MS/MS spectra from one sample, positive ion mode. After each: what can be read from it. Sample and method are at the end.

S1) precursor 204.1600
- 204.160 84 <C10H22NO3+ precursor>
- 186.149 94 <C10H20NO2+ (H2O lost)>
- 168.139 9 <C10H18NO+ (2 H2O lost)>
- 126.092 9 <C7H12NO+ (C3H10O2 lost)>
- 98.061 21 <C5H8NO+>
- 90.092 100 <C4H12NO+>
- 73.066 32 <C4H9O+>
- 72.082 26 <C4H10N+>
- 69.071 22 <C5H9+>
- 55.055 13 <C4H7+>
Interpretation: Likely formula C10H21NO3 ([M+H]+, ion C10H22NO3+). Estimated probability 0.99. Retention time: 6.9 min.

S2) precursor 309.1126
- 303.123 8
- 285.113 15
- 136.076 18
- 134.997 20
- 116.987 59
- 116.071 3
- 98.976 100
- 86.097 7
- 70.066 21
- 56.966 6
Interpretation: Unknown. Retention time: 7.1 min.

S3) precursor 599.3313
- 599.332 100 <C29H43N8O6+ precursor>
- 502.278 7 <C24H36N7O5+ (C5H7NO lost)>
- 439.247 16 <C23H31N6O3+>
- 223.119 11
- 217.134 7 <C13H17N2O+>
- 183.125 8 <C8H15N4O+>
- 181.098 7 <C9H13N2O2+>
- 153.103 9 <C8H13N2O+>
- 141.103 14 <C7H13N2O+>
- 70.066 17 <C4H8N+>
Interpretation: Likely formula C29H42N8O6 ([M+H]+, ion C29H43N8O6+). Estimated probability 0.96. Retention time: 7.1 min.

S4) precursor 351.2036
- 351.205 11 <C17H27N4O4+ precursor>
- 337.125 18
- 266.114 11 <C12H16N3O4+ (C5H11N lost)>
- 183.150 21 <C10H19N2O+>
- 116.071 11 <C5H10NO2+>
- 86.097 4
- 84.082 3
- 70.066 100 <C4H8N+>
Interpretation: Ion formula C17H27N4O4+; adduct and structure open. Class: Carboxylic acids and derivatives. Estimated probability 0.99. Retention time: 6.8 min.

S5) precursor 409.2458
- 215.140 12 <C10H19N2O3+>
- 195.113 98 <C10H15N2O2+>
- 167.118 59 <C9H15N2O+>
- 139.123 100 <C8H15N2+>
- 83.061 23 <C4H7N2+>
- 70.066 11 <C4H8N+>
Interpretation: Likely formula C20H32N4O5 ([M+H]+, ion C20H33N4O5+). Class: Carboxylic acids and derivatives. Estimated probability 0.92. Retention time: 6.8 min.

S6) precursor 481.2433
- 481.242 100 <C24H34N4NaO5+ precursor>
- 461.178 2
- 382.172 4
- 334.175 34 <C15H25N3NaO4+>
- 237.122 15 <C10H18N2NaO3+>
- 235.105 2
- 219.111 2 <C10H16N2NaO2+>
- 138.053 10 <C5H9NNaO2+>
- 120.081 2 <C8H10N+>
- 70.066 9 <C4H8N+>
Interpretation: Likely formula C24H34N4O5 ([M+Na]+, ion C24H34N4NaO5+). Class: Polypeptides. Estimated probability 0.95. Retention time: 7.1 min.
Possible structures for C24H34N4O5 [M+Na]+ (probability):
- CC(C)C(N)C(=O)N1CCCC1C(=O)N1CCCC1C(=O)NC(Cc1ccccc1)C(=O)O (in silico), p=0.22
- not listed, p=0.78

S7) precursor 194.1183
- 194.118 100 <C11H16NO2+ precursor>
- 149.060 16 <C9H9O2+ (C2H7N lost)>
- 148.076 6 <C9H10NO+ (C2H6O lost)>
- 137.060 3 <C8H9O2+ (C3H7N lost)>
- 135.044 33 <C8H7O2+ (C3H9N lost)>
- 120.082 5 <C8H10N+ (C3H6O2 lost)>
- 120.020 5
- 105.900 3
- 98.976 4
- 58.066 8 <C3H8N+>
Interpretation: Ion formula C11H16NO2+; adduct and structure open. Estimated probability 0.96. Retention time: 6.8 min.

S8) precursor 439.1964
- 439.196 20 <C21H28N4NaO5+ precursor>
- 342.143 7 <C16H21N3NaO4+ (C5H7NO lost)>
- 326.208 56
- 229.155 62 <C11H21N2O3+>
- 211.145 43 <C11H19N2O2+>
- 183.150 39 <C10H19N2O+>
- 126.055 11 <C6H8NO2+>
- 98.061 11 <C5H8NO+>
- 86.097 28 <C5H12N+>
- 70.066 100 <C4H8N+>
Interpretation: Likely formula C21H28N4O5 ([M+Na]+, ion C21H28N4NaO5+). Class: Polypeptides. Another ion of the same compound would help confirm this. Estimated probability 0.93. Retention time: 6.8 min.

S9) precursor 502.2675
- 387.204 95 <C20H27N4O4+>
- 369.193 53 <C20H25N4O3+>
- 263.140 79 <C14H19N2O3+>
- 240.135 54 <C11H18N3O3+>
- 222.124 46 <C11H16N3O2+>
- 132.081 59 <C9H10N+>
- 129.103 100 <C6H13N2O+>
- 120.081 56 <C8H10N+>
- 116.071 73 <C5H10NO2+>
- 70.066 57 <C4H8N+>
Interpretation: Likely formula C25H35N5O6 ([M+H]+, ion C25H36N5O6+). Estimated probability 0.91. Retention time: 6.9 min.
Possible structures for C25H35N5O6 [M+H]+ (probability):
- NCCCCC(NC(=O)C1CCC(=O)N1)C(=O)NC(Cc1ccccc1)C(=O)N1CCCC1C(=O)O (in silico), p=0.20
- not listed, p=0.80

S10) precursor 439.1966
- 439.196 34 <C21H28N4NaO5+ precursor>
- 342.143 11 <C16H21N3NaO4+ (C5H7NO lost)>
- 326.208 75
- 229.155 70 <C11H21N2O3+>
- 211.145 54 <C11H19N2O2+>
- 183.150 45 <C10H19N2O+>
- 126.055 13 <C6H8NO2+>
- 98.061 10 <C5H8NO+>
- 86.097 26 <C5H12N+>
- 70.066 100 <C4H8N+>
Interpretation: Likely formula C21H28N4O5 ([M+Na]+, ion C21H28N4NaO5+). Class: Polypeptides. Another ion of the same compound would help confirm this. Estimated probability 0.91. Retention time: 7.2 min.

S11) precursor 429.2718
- 429.271 41 <C20H37N4O6+ precursor>
- 328.223 19 <C16H30N3O4+>
- 316.188 21 <C14H26N3O5+>
- 298.177 19 <C14H24N3O4+>
- 199.108 37 <C9H15N2O3+>
- 197.129 18 <C10H17N2O2+>
- 171.113 39 <C8H15N2O2+>
- 169.134 32 <C9H17N2O+>
- 72.082 79 <C4H10N+>
- 70.066 100 <C4H8N+>
Interpretation: Likely formula C20H36N4O6 ([M+H]+, ion C20H37N4O6+). Estimated probability 0.94. Retention time: 6.7 min.

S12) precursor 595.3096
- 595.309 37 <C27H43N6O9+ precursor>
- 365.219 48 <C17H33O8+>
- 337.224 69
- 252.135 31 <C12H18N3O3+>
- 240.171 19 <C12H22N3O2+>
- 231.098 42 <C9H15N2O5+>
- 183.150 84 <C10H19N2O+>
- 155.082 100 <C7H11N2O2+>
- 127.087 14 <C6H11N2O+>
- 70.066 96 <C4H8N+>
Interpretation: Likely formula C27H42N6O9 ([M+H]+, ion C27H43N6O9+). Estimated probability 0.98. Retention time: 6.7 min.
Possible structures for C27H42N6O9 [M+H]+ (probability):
- CCC(C)C(NC(=O)C1CCCN1C(=O)CNC(=O)C1CCCN1)C(=O)N1CCCC1C(=O)NC(CC(=O)O)C(=O)O (in silico), p=0.15
- not listed, p=0.85

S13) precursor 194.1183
- 194.118 100 <C11H16NO2+ precursor>
- 176.071 3
- 149.060 22 <C9H9O2+ (C2H7N lost)>
- 148.076 9 <C9H10NO+ (C2H6O lost)>
- 135.044 22 <C8H7O2+ (C3H9N lost)>
- 118.066 3 <C8H8N+ (C3H8O2 lost)>
- 99.979 5
- 98.976 8
- 79.871 3
- 58.066 5 <C3H8N+>
Interpretation: Likely formula C11H15NO2 ([M+H]+, ion C11H16NO2+). Estimated probability 0.91. Retention time: 7.3 min.

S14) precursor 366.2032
- 253.119 38 <C12H17N2O4+>
- 207.113 16 <C11H15N2O2+>
- 201.124 36 <C9H17N2O3+>
- 173.129 39 <C8H17N2O2+>
- 166.087 47 <C9H12NO2+>
- 120.081 33 <C8H10N+>
- 110.072 7 <C5H8N3+>
- 86.097 100 <C5H12N+>
- 70.066 10 <C4H8N+>
- 60.045 11 <C2H6NO+>
Interpretation: Likely formula C18H27N3O5 ([M+H]+, ion C18H28N3O5+). Class: Polypeptides. Estimated probability 0.97. Retention time: 6.7 min.
Possible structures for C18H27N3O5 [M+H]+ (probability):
- Ile-Ser-Phe, CCC(C)C(N)C(=O)NC(CO)C(=O)NC(Cc1ccccc1)C(=O)O, p=0.50
- Leu-Ser-Phe, CC(C)CC(N)C(=O)NC(CO)C(=O)NC(Cc1ccccc1)C(=O)O, p=0.12
- not listed, p=0.38

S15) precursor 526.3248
- 526.325 30 <C25H44N5O7+ precursor>
- 413.241 39 <C19H33N4O6+>
- 316.188 21 <C14H26N3O5+>
- 217.119 21 <C9H17N2O4+>
- 211.145 42 <C11H19N2O2+>
- 197.129 22 <C10H17N2O2+>
- 183.150 44 <C10H19N2O+>
- 116.071 17 <C5H10NO2+>
- 86.097 35 <C5H12N+>
- 70.066 100 <C4H8N+>
Interpretation: Likely formula C25H43N5O7 ([M+H]+, ion C25H44N5O7+). Class: Polypeptides. Estimated probability 0.96. Retention time: 6.6 min.
Possible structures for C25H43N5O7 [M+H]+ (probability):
- CCC(C)C(N)C(=O)N1CCCC1C(=O)N1CCCC1C(=O)NC(C(=O)NC(C(=O)O)C(C)C)C(C)O (in silico), p=0.07
- CC(C)CC(N)C(=O)N1CCCC1C(=O)N1CCCC1C(=O)NC(C(=O)NC(C(=O)O)C(C)C)C(C)O (in silico), p=0.05
- not listed, p=0.88

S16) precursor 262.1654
- 262.166 15 <C12H24NO5+ precursor>
- 244.155 10 <C12H22NO4+ (H2O lost)>
- 226.144 5 <C12H20NO3+ (2 H2O lost)>
- 202.144 11 <C10H20NO3+ (C2H4O2 lost)>
- 137.079 7
- 136.076 5 <C8H10NO+>
- 130.087 6 <C6H12NO2+>
- 112.076 100 <C6H10NO+>
- 71.050 4
- 70.066 11 <C4H8N+>
Interpretation: Likely formula C12H23NO5 ([M+H]+, ion C12H24NO5+). Estimated probability 0.90. Retention time: 7.1 min.

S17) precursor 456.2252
- 456.225 19 <C23H30N5O5+ precursor>
- 359.172 18 <C18H23N4O4+ (C5H7NO lost)>
- 302.150 69 <C16H20N3O3+>
- 229.155 18 <C11H21N2O3+>
- 205.098 5 <C11H13N2O2+>
- 188.071 7 <C11H10NO2+>
- 155.082 43 <C7H11N2O2+>
- 127.087 24 <C6H11N2O+>
- 86.097 16 <C5H12N+>
- 70.066 100 <C4H8N+>
Interpretation: Likely formula C23H29N5O5 ([M+H]+, ion C23H30N5O5+). Class: Polypeptides. Estimated probability 0.99. Retention time: 6.6 min.
Possible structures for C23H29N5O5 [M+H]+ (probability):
- O=C(O)C(Cc1c[nH]c2ccccc12)NC(=O)C1CCCN1C(=O)CNC(=O)C1CCCN1 (in silico), p=0.13
- not listed, p=0.87

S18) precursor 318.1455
- 318.146 24 <C16H20N3O4+ precursor>
- 301.155 12
- 205.098 44 <C11H13N2O2+>
- 188.071 42 <C11H10NO2+>
- 159.092 21 <C10H11N2+>
- 144.081 11 <C10H10N+>
- 144.045 61 <C9H6NO+>
- 86.097 100 <C5H12N+>
- 84.082 20 <C5H10N+>
- 70.066 19 <C4H8N+>
Interpretation: Likely formula C16H19N3O4 ([M+H]+, ion C16H20N3O4+). Class: Carboxylic acids and derivatives. Estimated probability 0.81. Retention time: 6.5 min.

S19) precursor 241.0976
- 241.098 100 <C14H13N2O2+ precursor>
- 223.145 3
- 223.087 91 <C14H11N2O+ (H2O lost)>
- 209.129 4
- 195.092 3
- 181.134 4
- 181.076 6 <C12H9N2+ (C2H4O2 lost)>
- 100.076 10
- 86.097 3
- 70.066 4 <C4H8N+>
Interpretation: Likely formula C14H12N2O2 ([M+H]+, ion C14H13N2O2+). Estimated probability 0.80. Retention time: 7.0 min.
Possible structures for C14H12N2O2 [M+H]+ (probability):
- O=C(O)CCc1nccc2c1[nH]c1ccccc12, p=0.14
- not listed, p=0.86

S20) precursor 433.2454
- 433.244 22 <C22H33N4O5+ precursor>
- 320.161 29 <C16H22N3O4+>
- 263.140 18 <C14H19N2O3+>
- 155.082 24 <C7H11N2O2+>
- 129.103 13 <C6H13N2O+>
- 127.087 23 <C6H11N2O+>
- 120.081 21 <C8H10N+>
- 116.071 14 <C5H10NO2+>
- 86.097 22 <C5H12N+>
- 70.066 100 <C4H8N+>
Interpretation: Likely formula C22H32N4O5 ([M+H]+, ion C22H33N4O5+). Class: Polypeptides. Estimated probability 0.96. Retention time: 6.9 min.

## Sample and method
Source: Bacillus amyloliquefaciens
Instrument: Q Exactive
Preparation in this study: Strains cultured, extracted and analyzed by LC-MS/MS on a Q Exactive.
Strain: GZYCT-4
Dataset: Tiny Earth JGI strains Batch 1
Repository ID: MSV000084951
